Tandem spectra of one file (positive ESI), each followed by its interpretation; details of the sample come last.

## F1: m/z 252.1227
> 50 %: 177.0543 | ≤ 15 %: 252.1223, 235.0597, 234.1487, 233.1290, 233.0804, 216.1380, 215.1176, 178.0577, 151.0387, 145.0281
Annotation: The ion is C13H18NO4+. Class: Cinnamic acids and derivatives. Estimated probability 0.97. Elutes at 173 s.
Peak assignments: 252.1223 C13H18NO4+ (precursor); 177.0543 C10H9O3+ loss of C3H9NO

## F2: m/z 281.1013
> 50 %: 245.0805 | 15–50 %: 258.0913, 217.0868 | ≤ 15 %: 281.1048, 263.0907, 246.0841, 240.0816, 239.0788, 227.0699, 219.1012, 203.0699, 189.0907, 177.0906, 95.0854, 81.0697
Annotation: Ion C14H17O6+, likely [M+H]+ of C14H16O6; structure open. Estimated probability 0.96. Elutes at 184 s.
Peak assignments: 263.0907 C14H15O5+ loss of H2O; 245.0805 C14H13O4+ loss of 2 H2O; 219.1012 C13H15O3+ loss of CH2O3; 189.0907 C12H13O2+ loss of C2H4O4

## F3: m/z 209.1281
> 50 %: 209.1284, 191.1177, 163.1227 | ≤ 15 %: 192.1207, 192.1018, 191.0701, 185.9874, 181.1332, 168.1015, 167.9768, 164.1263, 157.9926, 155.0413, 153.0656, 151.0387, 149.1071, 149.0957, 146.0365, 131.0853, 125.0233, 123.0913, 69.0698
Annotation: The ion is C11H17N2O2+. Estimated probability 0.99. Elutes at 183 s.
Peak assignments: 209.1284 C11H17N2O2+ (precursor); 191.1177 C11H15N2O+ loss of H2O; 168.1015 C9H14NO2+ loss of C2H3N; 163.1227 C10H15N2+ loss of CH2O2; 153.0656 C7H9N2O2+ loss of C4H8; 149.1071 C9H13N2+ loss of C2H4O2; 123.0913 C7H11N2+ loss of C4H6O2

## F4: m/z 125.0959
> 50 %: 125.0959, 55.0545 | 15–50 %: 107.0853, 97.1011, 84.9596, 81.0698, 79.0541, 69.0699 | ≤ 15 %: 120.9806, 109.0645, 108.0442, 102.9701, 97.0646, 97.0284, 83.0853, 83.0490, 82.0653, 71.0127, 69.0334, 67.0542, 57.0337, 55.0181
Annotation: The ion is C8H13O+. Estimated probability 1.00. Elutes at 178 s.
Peak assignments: 125.0959 C8H13O+ (precursor); 109.0645 C7H9O+ loss of CH4; 107.0853 C8H11+ loss of H2O; 97.1011 C7H13+ loss of CO; 97.0646 C6H9O+ loss of C2H4; 83.0853 C6H11+ loss of C2H2O; 83.0490 C5H7O+ loss of C3H6; 81.0698 C6H9+ loss of C2H4O; 79.0541 C6H7+ loss of C2H6O; 69.0699 C5H9+ loss of C3H4O; 69.0334 C4H5O+ loss of C4H8; 67.0542 C5H7+ loss of C3H6O; 57.0337 C3H5O+ loss of C5H8; 55.0545 C4H7+ loss of C4H6O; 55.0181 C3H3O+ loss of C5H10

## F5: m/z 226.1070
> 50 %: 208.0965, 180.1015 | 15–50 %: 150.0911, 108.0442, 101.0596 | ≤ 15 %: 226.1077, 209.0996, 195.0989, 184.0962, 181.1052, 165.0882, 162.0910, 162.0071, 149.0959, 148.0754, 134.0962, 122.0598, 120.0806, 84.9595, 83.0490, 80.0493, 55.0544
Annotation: Ion C11H16NO4+, likely [M+H]+ of C11H15NO4; structure open. Estimated probability 1.00. Elutes at 162 s.
Chance of each structure for C11H15NO4 [M+H]+: 0.11 5-[2-formyl-5-(hydroxymethyl)pyrrol-1-yl]pentanoic acid, O=Cc1ccc(CO)n1CCCCC(=O)O (in silico); 0.89 none of these
Peak assignments: 226.1077 C11H16NO4+ (precursor); 208.0965 C11H14NO3+ loss of H2O; 180.1015 C10H14NO2+ loss of CH2O2; 162.0910 C10H12NO+ loss of CH2O2 + H2O; 150.0911 C9H12NO+ loss of C2H4O3; 148.0754 C9H10NO+ loss of C2H6O3; 122.0598 C7H8NO+ loss of C4H8O3; 120.0806 C8H10N+ loss of C3H6O4; 108.0442 C6H6NO+ loss of C5H10O3; 101.0596 C5H9O2+ loss of C6H7NO2; 83.0490 C5H7O+ loss of C6H9NO3; 80.0493 C5H6N+ loss of C6H10O4; 55.0544 C4H7+ loss of C7H9NO4

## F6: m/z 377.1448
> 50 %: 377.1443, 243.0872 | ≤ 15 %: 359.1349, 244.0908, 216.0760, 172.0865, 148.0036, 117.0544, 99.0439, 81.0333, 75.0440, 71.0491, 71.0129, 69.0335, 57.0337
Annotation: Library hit: Riboflavin; C17H20N4O6; [M+H]+; Cc1cc2nc3c(=O)[nH]c(=O)nc-3n(CC(O)C(O)C(O)CO)c2cc1C. (Pteridines and derivatives). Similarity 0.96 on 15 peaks. Elutes at 160 s.
Peak assignments: 377.1443 C17H21N4O6+ (precursor); 359.1349 C17H19N4O5+ loss of H2O; 243.0872 C12H11N4O2+ from *n1c2nc(=O)[nH]c(=O)c-2nc2cc(C)c(C)cc21; 216.0760 C11H10N3O2+ loss of C6H11NO4; 172.0865 C10H10N3+; 117.0544 C5H9O3+; 99.0439 C5H7O2+; 81.0333 C5H5O+; 75.0440 C3H7O2+; 71.0491 C4H7O+; 71.0129 C3H3O2+; 69.0335 C4H5O+; 57.0337 C3H5O+

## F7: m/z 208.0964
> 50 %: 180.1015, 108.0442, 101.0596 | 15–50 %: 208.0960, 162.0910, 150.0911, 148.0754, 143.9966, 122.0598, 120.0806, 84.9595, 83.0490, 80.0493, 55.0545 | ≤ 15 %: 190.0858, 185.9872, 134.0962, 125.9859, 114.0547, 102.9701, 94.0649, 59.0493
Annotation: The ion is C11H14NO3+. Estimated probability 0.99. Elutes at 162 s.
Peak assignments: 208.0960 C11H14NO3+ (precursor); 190.0858 C11H12NO2+ loss of H2O; 180.1015 C10H14NO2+ loss of CO; 162.0910 C10H12NO+ loss of CH2O2; 150.0911 C9H12NO+ loss of C2H2O2; 148.0754 C9H10NO+ loss of C2H4O2; 134.0962 C9H12N+ loss of C2H2O3; 122.0598 C7H8NO+ loss of C4H6O2; 120.0806 C8H10N+ loss of C3H4O3; 114.0547 C5H8NO2+ loss of C6H6O; 108.0442 C6H6NO+ loss of C5H8O2; 101.0596 C5H9O2+ loss of C6H5NO; 94.0649 C6H8N+ loss of C5H6O3; 83.0490 C5H7O+ loss of C6H7NO2; 80.0493 C5H6N+ loss of C6H8O3; 59.0493 C3H7O+ loss of C8H7NO2; 55.0545 C4H7+ loss of C7H7NO3

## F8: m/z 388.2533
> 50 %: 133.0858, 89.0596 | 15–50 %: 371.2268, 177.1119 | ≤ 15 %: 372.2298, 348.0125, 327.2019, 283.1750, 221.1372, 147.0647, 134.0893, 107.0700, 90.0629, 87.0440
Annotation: C16H34O9, seen as [M+NH4]+; assigned to Octaethylene glycol, OCCOCCOCCOCCOCCOCCOCCOCCO. Class: Organooxygen compounds. Estimated probability 0.91. Elutes at 163 s.
Chance of each structure for C16H34O9 [M+NH4]+: 0.91 Octaethylene glycol, OCCOCCOCCOCCOCCOCCOCCOCCO; 0.09 none of these
Peak assignments: 371.2268 C16H35O9+ loss of NH3; 177.1119 C8H17O4+ from *CCOCCOCCOCCO; 89.0596 C4H9O2+ from *CCOCCO; 87.0440 C4H7O2+

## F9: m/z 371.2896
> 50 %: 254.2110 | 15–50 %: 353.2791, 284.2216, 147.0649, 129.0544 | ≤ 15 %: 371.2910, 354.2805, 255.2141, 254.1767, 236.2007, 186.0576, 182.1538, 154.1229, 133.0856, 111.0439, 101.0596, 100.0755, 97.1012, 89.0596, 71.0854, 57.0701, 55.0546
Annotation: Ion C20H39N2O4+, likely [M+H]+ of C20H38N2O4; structure open. Estimated probability 0.90. Elutes at 165 s.
Peak assignments: 371.2910 C20H39N2O4+ (precursor); 353.2791 C20H37N2O3+ loss of H2O; 284.2216 C16H30NO3+ loss of C4H9NO; 254.2110 C15H28NO2+ loss of C5H11NO2; 182.1538 C11H20NO+ loss of C9H19NO3; 147.0649 C6H11O4+; 129.0544 C6H9O3+; 111.0439 C6H7O2+; 101.0596 C5H9O2+; 97.1012 C7H13+; 71.0854 C5H11+; 57.0701 C4H9+

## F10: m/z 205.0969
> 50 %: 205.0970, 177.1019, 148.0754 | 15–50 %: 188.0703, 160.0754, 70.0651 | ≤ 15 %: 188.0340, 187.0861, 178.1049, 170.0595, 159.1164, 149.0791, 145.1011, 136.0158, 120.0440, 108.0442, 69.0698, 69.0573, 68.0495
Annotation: Ion C11H13N2O2+, likely [M+H]+ of C11H12N2O2; structure open. Estimated probability 0.93. Elutes at 181 s.
Peak assignments: 205.0970 C11H13N2O2+ (precursor); 188.0703 C11H10NO2+ loss of NH3; 177.1019 C10H13N2O+ loss of CO; 160.0754 C10H10NO+ loss of CH3NO; 148.0754 C9H10NO+ loss of C2H3NO; 70.0651 C4H8N+ loss of C7H5NO2; 69.0698 C5H9+ loss of C6H4N2O2

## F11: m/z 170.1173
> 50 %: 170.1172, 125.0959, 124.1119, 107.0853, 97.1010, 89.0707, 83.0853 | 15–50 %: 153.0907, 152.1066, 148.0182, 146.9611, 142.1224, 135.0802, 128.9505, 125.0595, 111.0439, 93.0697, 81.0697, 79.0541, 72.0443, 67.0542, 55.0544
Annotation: The ion is C9H16NO2+. Estimated probability 1.00. Elutes at 164 s.
Peak assignments: 170.1172 C9H16NO2+ (precursor); 153.0907 C9H13O2+ loss of NH3; 152.1066 C9H14NO+ loss of H2O; 142.1224 C8H16NO+ loss of CO; 135.0802 C9H11O+ loss of H2O + NH3; 125.0959 C8H13O+ loss of CH3NO; 125.0595 C7H9O2+ loss of C2H7N; 124.1119 C8H14N+ loss of CH2O2; 111.0439 C6H7O2+ loss of C3H9N; 107.0853 C8H11+ loss of CH5NO2; 97.1010 C7H13+ loss of C2H3NO2; 93.0697 C7H9+ loss of C2H7NO2; 83.0853 C6H11+ loss of C3H5NO2; 81.0697 C6H9+ loss of C3H7NO2; 79.0541 C6H7+ loss of C3H9NO2; 72.0443 C3H6NO+ loss of C6H10O; 67.0542 C5H7+ loss of C4H9NO2; 55.0544 C4H7+ loss of C5H9NO2

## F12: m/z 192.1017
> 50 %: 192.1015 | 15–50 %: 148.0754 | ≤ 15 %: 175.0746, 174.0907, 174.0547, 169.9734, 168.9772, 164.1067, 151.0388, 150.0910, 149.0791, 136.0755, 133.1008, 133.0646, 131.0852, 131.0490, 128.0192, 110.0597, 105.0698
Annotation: The ion is C11H14NO2+. Estimated probability 1.00. Elutes at 181 s.
Peak assignments: 192.1015 C11H14NO2+ (precursor); 175.0746 C11H11O2+ loss of NH3; 174.0907 C11H12NO+ loss of H2O; 164.1067 C10H14NO+ loss of CO; 150.0910 C9H12NO+ loss of C2H2O; 148.0754 C9H10NO+ loss of C2H4O; 136.0755 C8H10NO+ loss of C3H4O; 133.0646 C9H9O+ loss of C2H5NO; 131.0852 C10H11+ loss of CH3NO2; 131.0490 C9H7O+ loss of C2H7NO; 105.0698 C8H9+ loss of C3H5NO2

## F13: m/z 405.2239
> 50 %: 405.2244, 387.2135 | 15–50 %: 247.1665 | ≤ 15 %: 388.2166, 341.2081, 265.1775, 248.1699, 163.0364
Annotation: Ion C21H34NaO6+, likely [M+Na]+ of C21H34O6; structure open. Class: Prenol lipids. Estimated probability 0.95. Elutes at 175 s.
Peak assignments: 405.2244 C21H34NaO6+ (precursor); 387.2135 C21H32NaO5+ loss of H2O; 341.2081 C20H30NaO3+ loss of CH2O2 + H2O; 247.1665 C14H24NaO2+ loss of C7H10O4

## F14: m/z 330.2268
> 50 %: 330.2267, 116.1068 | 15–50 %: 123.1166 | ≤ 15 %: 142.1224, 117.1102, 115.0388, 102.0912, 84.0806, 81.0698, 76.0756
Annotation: Ion C17H32NO5+, likely [M+H]+ of C17H31NO5; structure open. Class: Fatty Acyls. Estimated probability 0.97. Elutes at 172 s.
Chance of each structure for C17H31NO5 [M+H]+: 0.09 COCCN1C(C)(C)CC(OC(=O)CCCC(=O)O)CC1(C)C (in silico); 0.06 COCCN1C(C)(C)CC(OC(=O)CCC(=O)OC)CC1(C)C (in silico); 0.85 none of these
Peak assignments: 330.2267 C17H32NO5+ (precursor); 123.1166 C9H15+; 116.1068 C6H14NO+; 115.0388 C5H7O3+; 84.0806 C5H10N+; 81.0698 C6H9+; 76.0756 C3H10NO+

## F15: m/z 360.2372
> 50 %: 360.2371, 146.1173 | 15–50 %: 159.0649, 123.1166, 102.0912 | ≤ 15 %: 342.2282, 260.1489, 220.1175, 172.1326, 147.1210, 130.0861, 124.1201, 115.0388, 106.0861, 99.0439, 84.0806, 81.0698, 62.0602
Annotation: Ion C18H34NO6+, likely [M+H]+ of C18H33NO6; structure open. Estimated probability 0.98. Elutes at 162 s.
Chance of each structure for C18H33NO6 [M+H]+: 0.04 COC(=O)CCC(=O)OC1CC(C)(C)N(OCC(C)(C)O)C(C)(C)C1; 0.03 CC(C)(O)CON1C(C)(C)CC(OC(=O)CCCC(=O)O)CC1(C)C; 0.03 CC1(C)CC(O)CC(C)(C)N1CCOCCOC(=O)CCCC(=O)O (in silico); 0.90 none of these
Peak assignments: 360.2371 C18H34NO6+ (precursor); 260.1489 C12H22NO5+ loss of C6H12O; 220.1175 C9H18NO5+ loss of C9H16O; 172.1326 C9H18NO2+ loss of C9H16O4; 159.0649 C7H11O4+; 146.1173 C7H16NO2+; 123.1166 C9H15+; 115.0388 C5H7O3+; 106.0861 C4H12NO2+; 102.0912 C5H12NO+; 84.0806 C5H10N+; 81.0698 C6H9+; 62.0602 C2H8NO+

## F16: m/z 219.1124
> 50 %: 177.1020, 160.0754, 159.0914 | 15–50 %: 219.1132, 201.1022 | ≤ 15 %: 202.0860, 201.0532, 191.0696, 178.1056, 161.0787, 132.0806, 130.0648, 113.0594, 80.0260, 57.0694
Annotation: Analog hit: C5:0 Serotonin | CCCCC(=O)NCCc1c[nH]c2ccc(O)cc12 | [M+H]+ | delta -42.0470 | -C3H6. Formula C12H14N2O2, [M+H]+. The scaffold is a hypothesis. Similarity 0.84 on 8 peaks. Elutes at 157 s.
Peak assignments: 219.1132 C12H15N2O2+ (precursor); 202.0860 C12H12NO2+ loss of NH3; 201.1022 C12H13N2O+ loss of H2O; 177.1020 C10H13N2O+ loss of C2H2O; 160.0754 C10H10NO+ loss of C2H5NO; 159.0914 C10H11N2+ loss of C2H4O2; 132.0806 C9H10N+ loss of C3H5NO2; 57.0694 C4H9+ loss of C8H6N2O2

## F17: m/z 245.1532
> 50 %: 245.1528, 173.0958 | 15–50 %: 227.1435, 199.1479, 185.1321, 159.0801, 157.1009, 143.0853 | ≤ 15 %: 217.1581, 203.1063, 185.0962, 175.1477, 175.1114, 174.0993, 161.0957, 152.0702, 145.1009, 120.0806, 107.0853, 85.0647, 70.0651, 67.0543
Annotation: The ion is C16H21O2+. Estimated probability 1.00. Elutes at 191 s.
Peak assignments: 245.1528 C16H21O2+ (precursor); 227.1435 C16H19O+ loss of H2O; 217.1581 C15H21O+ loss of CO; 203.1063 C13H15O2+ loss of C3H6; 199.1479 C15H19+ loss of CH2O2; 185.1321 C14H17+ loss of C2H4O2; 185.0962 C13H13O+ loss of C3H8O; 175.1477 C13H19+ loss of C3H2O2; 175.1114 C12H15O+ loss of C4H6O; 173.0958 C12H13O+ loss of C4H8O; 161.0957 C11H13O+ loss of C5H8O; 159.0801 C11H11O+ loss of C5H10O; 157.1009 C12H13+ loss of C4H8O2; 145.1009 C11H13+ loss of C5H8O2; 143.0853 C11H11+ loss of C5H10O2; 107.0853 C8H11+ loss of C8H10O2; 85.0647 C5H9O+ loss of C11H12O; 67.0543 C5H7+ loss of C11H14O2

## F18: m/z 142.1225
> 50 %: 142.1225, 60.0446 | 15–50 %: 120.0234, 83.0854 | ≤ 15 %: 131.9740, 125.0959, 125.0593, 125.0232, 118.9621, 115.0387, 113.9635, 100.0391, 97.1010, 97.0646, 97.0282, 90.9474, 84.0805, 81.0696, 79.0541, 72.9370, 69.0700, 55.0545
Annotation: Ion C8H16NO+, likely [M+H]+ of C8H15NO; structure open. Estimated probability 0.92. Elutes at 173 s.
Chance of each structure for C8H15NO [M+H]+: 0.47 N-Cyclohexylacetamide, CC(=O)NC1CCCCC1; 0.53 none of these
Peak assignments: 142.1225 C8H16NO+ (precursor); 97.1010 C7H13+ loss of CH3NO; 97.0646 C6H9O+ loss of C2H7N; 83.0854 C6H11+ loss of C2H5NO; 60.0446 C2H6NO+ loss of C6H10; 55.0545 C4H7+ loss of C4H9NO

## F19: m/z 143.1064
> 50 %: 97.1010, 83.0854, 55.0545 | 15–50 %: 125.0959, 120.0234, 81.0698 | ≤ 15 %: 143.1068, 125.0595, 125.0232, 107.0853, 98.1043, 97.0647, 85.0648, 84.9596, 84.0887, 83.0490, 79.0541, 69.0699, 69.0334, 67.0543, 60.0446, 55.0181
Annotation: Ion C8H15O2+, likely [M+H]+ of C8H14O2; structure open. Estimated probability 0.80. Elutes at 178 s.
Chance of each structure for C8H14O2 [M+H]+: 0.07 gamma-Octanolactone, CCCCC1CCC(=O)O1; 0.06 CCCC1CCCC(=O)O1; 0.04 6-ethyl-4-methyloxan-2-one, CCC1CC(C)CC(=O)O1; 0.03 5-butan-2-yloxolan-2-one, CCC(C)C1CCC(=O)O1; 0.80 none of these
Peak assignments: 143.1068 C8H15O2+ (precursor); 125.0959 C8H13O+ loss of H2O; 107.0853 C8H11+ loss of 2 H2O; 97.1010 C7H13+ loss of CH2O2; 97.0647 C6H9O+ loss of C2H6O; 85.0648 C5H9O+ loss of C3H6O; 83.0854 C6H11+ loss of C2H4O2; 83.0490 C5H7O+ loss of C3H8O; 81.0698 C6H9+ loss of C2H6O2; 79.0541 C6H7+ loss of C2H8O2; 69.0699 C5H9+ loss of C3H6O2; 69.0334 C4H5O+ loss of C4H10O; 67.0543 C5H7+ loss of C3H8O2; 55.0545 C4H7+ loss of C4H8O2; 55.0181 C3H3O+ loss of C5H12O

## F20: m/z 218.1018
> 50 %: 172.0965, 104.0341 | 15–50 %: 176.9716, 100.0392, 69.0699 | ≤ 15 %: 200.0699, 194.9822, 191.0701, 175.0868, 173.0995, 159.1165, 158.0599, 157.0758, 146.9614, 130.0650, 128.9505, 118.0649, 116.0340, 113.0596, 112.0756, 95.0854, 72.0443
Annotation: Ion C9H16NO5+, likely [M+H]+ of C9H15NO5; structure open. Class: Carboxylic acids and derivatives. Estimated probability 0.93. Elutes at 189 s.
Peak assignments: 172.0965 C8H14NO3+ loss of CH2O2; 118.0649 C8H8N+ loss of CH8O5; 116.0340 C4H6NO3+ loss of C5H10O2; 112.0756 C6H10NO+ loss of C3H6O4; 104.0341 C3H6NO3+ loss of C6H10O2; 100.0392 C4H6NO2+ loss of C5H10O3; 69.0699 C5H9+ loss of C4H7NO5

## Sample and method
Source: Alternaria
Acquired on: Q Exactive
Preparation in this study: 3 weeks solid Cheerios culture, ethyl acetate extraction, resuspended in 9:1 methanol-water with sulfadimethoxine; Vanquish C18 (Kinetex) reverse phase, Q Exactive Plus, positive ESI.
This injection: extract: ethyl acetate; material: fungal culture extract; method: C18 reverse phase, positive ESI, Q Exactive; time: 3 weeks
Study: Chemical and Genetic Fungal Diversity
MassIVE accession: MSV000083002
